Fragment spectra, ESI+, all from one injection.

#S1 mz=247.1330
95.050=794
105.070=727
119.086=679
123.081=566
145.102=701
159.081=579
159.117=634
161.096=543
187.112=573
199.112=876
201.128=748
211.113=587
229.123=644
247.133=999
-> The ion is C15H19O3+. Likely class: Prenol lipids. (p = 1.00). Observed at 10.8 min.
Assigned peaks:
- 247.133: C15H19O3+ (precursor)
- 229.123: C15H17O2+ (H2O lost)
- 211.113: C15H15O+ (2 H2O lost)
- 201.128: C14H17O+ (CH2O2 lost)
- 199.112: C14H15O+ (CH4O2 lost)
- 187.112: C13H15O+ (C2H4O2 lost)
- 161.096: C11H13O+ (C4H6O2 lost)
- 159.117: C12H15+ (C3H4O3 lost)
- 159.081: C11H11O+ (C4H8O2 lost)
- 145.102: C11H13+
- 123.081: C8H11O+
- 119.086: C9H11+
- 105.070: C8H9+
- 95.050: C6H7O+

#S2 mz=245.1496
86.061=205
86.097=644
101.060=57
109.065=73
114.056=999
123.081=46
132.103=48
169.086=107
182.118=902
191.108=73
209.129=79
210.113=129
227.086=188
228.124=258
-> Likely formula C11H20N2O4 ([M+H]+, ion C11H21N2O4+). Likely class: Carboxylic acids and derivatives. (p = 0.77). Observed at 10.8 min.
Assigned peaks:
- 228.124: C11H18NO4+ (NH3 lost)
- 210.113: C11H16NO3+ (H2O + NH3 lost)
- 209.129: C11H17N2O2+ (2 H2O lost)
- 182.118: C10H16NO2+ (CH5NO2 lost)
- 169.086: C9H13O3+ (C2H8N2O lost)
- 132.103: C6H14NO2+
- 123.081: C8H11O+
- 114.056: C5H8NO2+
- 109.065: C7H9O+
- 101.060: C5H9O2+
- 86.097: C5H12N+
- 86.061: C4H8NO+

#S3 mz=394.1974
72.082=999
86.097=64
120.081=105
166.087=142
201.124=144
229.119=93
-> Likely formula C19H27N3O6 ([M+H]+, ion C19H28N3O6+). (p = 1.00). Observed at 10.8 min.
Assigned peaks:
- 229.119: C10H17N2O4+
- 201.124: C9H17N2O3+
- 166.087: C9H12NO2+
- 120.081: C8H10N+
- 86.097: C5H12N+
- 72.082: C4H10N+
Ranked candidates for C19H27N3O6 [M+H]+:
- Glu-Val-Phe, CC(C)C(NC(=O)C(N)CCC(=O)O)C(=O)NC(Cc1ccccc1)C(=O)O (0.15)
- Val-Glu-Phe, CC(C)C(N)C(=O)NC(CCC(=O)O)C(=O)NC(Cc1ccccc1)C(=O)O (0.07)
- CC(C)C(NC(=O)CCC(N)C(=O)O)C(=O)NC(Cc1ccccc1)C(=O)O (in silico) (0.07)
- not listed (0.71)

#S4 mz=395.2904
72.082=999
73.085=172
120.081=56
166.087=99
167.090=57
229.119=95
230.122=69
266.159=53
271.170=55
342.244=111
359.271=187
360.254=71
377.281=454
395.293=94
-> Likely formula C22H38N2O4 ([M+H]+, ion C22H39N2O4+). (p = 0.90). Observed at 10.8 min.
Assigned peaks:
- 395.293: C22H39N2O4+ (precursor)
- 377.281: C22H37N2O3+ (H2O lost)
- 359.271: C22H35N2O2+ (2 H2O lost)
- 342.244: C22H32NO2+ (2 H2O + NH3 lost)
- 229.119: C10H17N2O4+
- 166.087: C9H12NO2+
- 120.081: C8H10N+
- 72.082: C4H10N+

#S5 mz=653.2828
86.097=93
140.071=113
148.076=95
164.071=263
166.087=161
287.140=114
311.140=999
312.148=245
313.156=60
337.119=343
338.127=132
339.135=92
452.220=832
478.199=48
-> No confident match or formula. Observed at 10.8 min.

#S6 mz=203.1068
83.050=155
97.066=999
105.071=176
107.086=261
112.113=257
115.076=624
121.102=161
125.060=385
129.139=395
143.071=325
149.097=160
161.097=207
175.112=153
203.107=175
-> The ion is C13H15O2+. (p = 0.95). Observed at 10.8 min.
Assigned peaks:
- 203.107: C13H15O2+ (precursor)
- 175.112: C12H15O+ (CO lost)
- 161.097: C11H13O+ (C2H2O lost)
- 149.097: C10H13O+ (C3H2O lost)
- 125.060: C7H9O2+ (C6H6 lost)
- 121.102: C9H13+ (C4H2O2 lost)
- 115.076: C6H11O2+ (C7H4 lost)
- 107.086: C8H11+ (C5H4O2 lost)
- 105.071: C8H9+ (C5H6O2 lost)
- 97.066: C6H9O+
- 83.050: C5H7O+

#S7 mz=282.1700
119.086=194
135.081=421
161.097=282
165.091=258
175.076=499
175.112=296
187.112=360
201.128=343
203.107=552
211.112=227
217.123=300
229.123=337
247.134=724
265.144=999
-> Likely formula C15H20O4 ([M+NH4]+, ion C15H24NO4+). Likely class: Prenol lipids. (p = 0.97). Observed at 10.8 min.
Assigned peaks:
- 265.144: C15H21O4+ (NH3 lost)
- 247.134: C15H19O3+ (H2O + NH3 lost)
- 229.123: C15H17O2+ (2 H2O + NH3 lost)
- 217.123: C14H17O2+ (CH7NO2 lost)
- 211.112: C15H15O+ (H9NO3 lost)
- 203.107: C13H15O2+ (C2H9NO2 lost)
- 201.128: C14H17O+ (CH7NO3 lost)
- 187.112: C13H15O+ (C2H9NO3 lost)
- 175.112: C12H15O+
- 165.091: C10H13O2+
- 161.097: C11H13O+
- 135.081: C9H11O+
- 119.086: C9H11+

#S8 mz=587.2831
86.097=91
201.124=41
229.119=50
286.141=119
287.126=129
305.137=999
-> No confident match or formula. Observed at 10.8 min.

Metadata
Source: Mus musculus
Acquired on: Q-Exactive
Study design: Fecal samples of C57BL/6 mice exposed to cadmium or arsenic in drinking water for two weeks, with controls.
Sample: material: feces; time: 2 weeks exposure; method: nanoLC Q-Exactive positive DDA; medium: drinking water; strain: C57BL/6
Study: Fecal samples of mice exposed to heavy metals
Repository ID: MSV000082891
